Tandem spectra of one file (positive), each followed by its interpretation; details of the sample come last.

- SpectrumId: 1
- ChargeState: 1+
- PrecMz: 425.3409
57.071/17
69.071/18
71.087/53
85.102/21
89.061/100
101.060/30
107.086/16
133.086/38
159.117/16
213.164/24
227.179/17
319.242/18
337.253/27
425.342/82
Ion formula C29H45O2+; adduct and structure open. Another ion of the same compound would help confirm this. It comes off at 16.7 min.
Peak assignments: 69.071 C5H9+ | 71.087 C5H11+ | 85.102 C6H13+ | 101.060 C5H9O2+ | 107.086 C8H11+ | 159.117 C12H15+ | 213.164 C16H21+ | 227.179 C17H23+ (C12H22O2 lost) | 337.253 C24H33O+ (C5H12O lost) | 425.342 C29H45O2+ precursor

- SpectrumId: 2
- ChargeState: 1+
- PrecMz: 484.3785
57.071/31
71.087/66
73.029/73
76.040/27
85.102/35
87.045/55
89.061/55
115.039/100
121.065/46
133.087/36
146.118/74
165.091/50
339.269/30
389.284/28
Ion formula C31H50NO3+; adduct and structure open. Another ion of the same compound would help confirm this. It comes off at 16.7 min.
Peak assignments: 57.071 C4H9+ | 71.087 C5H11+ | 73.029 C3H5O2+ | 76.040 C2H6NO2+ | 85.102 C6H13+ | 87.045 C4H7O2+ | 115.039 C5H7O3+ | 121.065 C8H9O+ | 146.118 C7H16NO2+ | 165.091 C10H13O2+ | 339.269 C24H35O+ (C7H15NO2 lost) | 389.284 C28H37O+ (C3H13NO2 lost)

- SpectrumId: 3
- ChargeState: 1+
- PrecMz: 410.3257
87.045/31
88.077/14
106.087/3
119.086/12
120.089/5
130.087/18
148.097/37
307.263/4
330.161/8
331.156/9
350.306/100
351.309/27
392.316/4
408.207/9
Ion C24H44NO4+, likely [M+H]+ of C24H43NO4; structure open. It comes off at 16.7 min.
Ranked candidates for C24H43NO4 [M+H]+: CCCCCC=CCC=CCCCCCCCC(=O)N(CCO)CCOC(C)=O (in silico) 0.16 | none of these 0.84
Peak assignments: 87.045 C4H7O2+ | 88.077 C4H10NO+ | 119.086 C9H11+ | 130.087 C6H12NO2+ | 148.097 C6H14NO3+ | 307.263 C20H35O2+ (C4H9NO2 lost) | 350.306 C22H40NO2+ (C2H4O2 lost)

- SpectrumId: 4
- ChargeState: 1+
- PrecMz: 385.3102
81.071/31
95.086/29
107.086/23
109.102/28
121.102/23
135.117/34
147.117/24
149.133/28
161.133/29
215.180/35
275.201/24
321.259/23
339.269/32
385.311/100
Ion formula C26H41O2+; adduct and structure open. It comes off at 16.8 min.
Peak assignments: 81.071 C6H9+ | 95.086 C7H11+ | 107.086 C8H11+ | 109.102 C8H13+ | 121.102 C9H13+ | 135.117 C10H15+ | 147.117 C11H15+ | 149.133 C11H17+ | 161.133 C12H17+ | 215.180 C16H23+ (C10H18O2 lost) | 275.201 C18H27O2+ (C8H14 lost) | 321.259 C24H33+ (C2H8O2 lost) | 339.269 C24H35O+ (C2H6O lost) | 385.311 C26H41O2+ precursor

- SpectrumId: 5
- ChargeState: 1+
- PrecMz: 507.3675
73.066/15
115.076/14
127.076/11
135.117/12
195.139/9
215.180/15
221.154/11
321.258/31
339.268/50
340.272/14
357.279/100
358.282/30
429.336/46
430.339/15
Ion C30H51O6+, likely [M+H]+ of C30H50O6; structure open. It comes off at 16.8 min.
Peak assignments: 73.066 C4H9O+ | 115.076 C6H11O2+ | 127.076 C7H11O2+ | 135.117 C10H15+ | 195.139 C12H19O2+ | 215.180 C16H23+ | 221.154 C14H21O2+ | 357.279 C24H37O2+ (C6H14O4 lost) | 429.336 C28H45O3+ (C2H6O3 lost)

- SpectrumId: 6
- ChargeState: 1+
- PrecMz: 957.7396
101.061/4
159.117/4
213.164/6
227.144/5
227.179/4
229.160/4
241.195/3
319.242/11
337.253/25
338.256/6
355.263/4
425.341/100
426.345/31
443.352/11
Ion formula C58H101O10+; adduct and structure open. Class: Steroids and steroid derivatives. It comes off at 16.8 min.
Peak assignments: 213.164 C16H21+ | 227.144 C16H19O+ | 319.242 C24H31+ | 337.253 C24H33O+ | 425.341 C29H45O2+ | 443.352 C29H47O3+

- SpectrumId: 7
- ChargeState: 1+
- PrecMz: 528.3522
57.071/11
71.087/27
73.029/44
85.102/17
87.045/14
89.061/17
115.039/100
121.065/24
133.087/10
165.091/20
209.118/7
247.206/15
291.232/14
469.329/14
Ion C28H50NO8+, likely [M+NH4]+ of C28H46O8; structure open. It comes off at 16.8 min.
Peak assignments: 71.087 C5H11+ | 73.029 C3H5O2+ | 85.102 C6H13+ | 87.045 C4H7O2+ | 115.039 C5H7O3+ | 121.065 C8H9O+ | 165.091 C10H13O2+ | 209.118 C12H17O3+ | 247.206 C17H27O+ | 291.232 C19H31O2+

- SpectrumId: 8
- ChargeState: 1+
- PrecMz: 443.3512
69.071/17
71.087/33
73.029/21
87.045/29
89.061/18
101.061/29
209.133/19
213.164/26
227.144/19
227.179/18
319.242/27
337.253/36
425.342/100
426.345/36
Ion formula C29H47O3+; adduct and structure open. It comes off at 16.7 min.
Peak assignments: 69.071 C5H9+ | 71.087 C5H11+ | 73.029 C3H5O2+ | 87.045 C4H7O2+ | 101.061 C5H9O2+ | 209.133 C16H17+ | 213.164 C16H21+ | 227.144 C16H19O+ | 227.179 C17H23+ | 425.342 C29H45O2+ (H2O lost)

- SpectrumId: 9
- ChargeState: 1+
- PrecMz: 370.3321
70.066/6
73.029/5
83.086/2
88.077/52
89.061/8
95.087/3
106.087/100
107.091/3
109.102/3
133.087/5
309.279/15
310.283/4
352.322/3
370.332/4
[M+H]+ of C22H43NO3. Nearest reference: FA 18:1 amide of diethanolamine; the fit is partial. The chain is known only by its carbons and double bonds. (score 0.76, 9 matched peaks). It comes off at 16.9 min.
Peak assignments: 70.066 C4H8N+ | 73.029 C3H5O2+ | 88.077 C4H10NO+ | 106.087 C4H12NO2+ | 309.279 C20H37O2+ (C2H7NO lost) | 352.322 C22H42NO2+ (H2O lost) | 370.332 C22H44NO3+ precursor

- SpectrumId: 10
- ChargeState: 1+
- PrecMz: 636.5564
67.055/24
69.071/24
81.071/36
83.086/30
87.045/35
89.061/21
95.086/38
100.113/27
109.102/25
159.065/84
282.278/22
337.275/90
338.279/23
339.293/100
Ion formula C39H74NO5+; adduct and structure open. It comes off at 16.8 min.
Peak assignments: 67.055 C5H7+ | 69.071 C5H9+ | 81.071 C6H9+ | 83.086 C6H11+ | 87.045 C4H7O2+ | 95.086 C7H11+ | 109.102 C8H13+ | 159.065 C7H11O4+ | 337.275 C21H37O3+ | 339.293 C24H37N+•

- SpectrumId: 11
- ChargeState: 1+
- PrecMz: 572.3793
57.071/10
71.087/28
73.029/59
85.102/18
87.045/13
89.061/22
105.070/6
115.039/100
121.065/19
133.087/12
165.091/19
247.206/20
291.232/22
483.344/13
Ion C30H54NO9+, likely [M+NH4]+ of C30H50O9; structure open. It comes off at 16.7 min.
Peak assignments: 57.071 C4H9+ | 71.087 C5H11+ | 73.029 C3H5O2+ | 85.102 C6H13+ | 87.045 C4H7O2+ | 89.061 C4H9O2+ | 105.070 C8H9+ | 115.039 C5H7O3+ | 121.065 C8H9O+ | 133.087 C6H13O3+ | 165.091 C10H13O2+ | 247.206 C17H27O+ | 291.232 C19H31O2+

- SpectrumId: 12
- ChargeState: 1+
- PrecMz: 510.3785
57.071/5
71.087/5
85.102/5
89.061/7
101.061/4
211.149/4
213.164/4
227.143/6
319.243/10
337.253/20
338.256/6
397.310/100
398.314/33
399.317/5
Ion C29H52NO6+, likely [M+NH4]+ of C29H48O6; structure open. Class: Steroids and steroid derivatives. It comes off at 16.7 min.
Peak assignments: 71.087 C5H11+ | 85.102 C6H13+ | 213.164 C16H21+ | 227.143 C16H19O+ | 397.310 C27H41O2+ (C2H11NO4 lost)

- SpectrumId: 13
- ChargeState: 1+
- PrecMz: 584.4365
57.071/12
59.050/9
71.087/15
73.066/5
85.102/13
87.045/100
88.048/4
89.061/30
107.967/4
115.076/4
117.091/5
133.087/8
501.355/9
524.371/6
Ion C29H62NO10+, likely [M+NH4]+ of C29H58O10; structure open. It comes off at 16.8 min.
Ranked candidates for C29H58O10 [M+NH4]+: CCCCCCCCCCCOCCOCCOCCOCCOCCOCCOCCOCCC(=O)OC (in silico) 0.09 | CCCCCCCCCCCOCCOCCOCCOCCOCCOCCOCCOCCOC(C)=O (in silico) 0.06 | none of these 0.85
Peak assignments: 59.050 C3H7O+ | 71.087 C5H11+ | 73.066 C4H9O+ | 85.102 C6H13+ | 87.045 C4H7O2+ | 89.061 C4H9O2+ | 117.091 C6H13O2+ | 133.087 C6H13O3+

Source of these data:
Organism or sample type: Fusarium fujikuroi
MS platform: Q Exactive
Study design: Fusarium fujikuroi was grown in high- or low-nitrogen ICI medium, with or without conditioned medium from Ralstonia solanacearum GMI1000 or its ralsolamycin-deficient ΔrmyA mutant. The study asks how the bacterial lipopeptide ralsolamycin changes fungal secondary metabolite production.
Run details: material: culture extract; treatment: unconditioned medium control; medium: high-nitrogen ICI medium (60 mM NH4NO3)
Project: Fusarium
Repository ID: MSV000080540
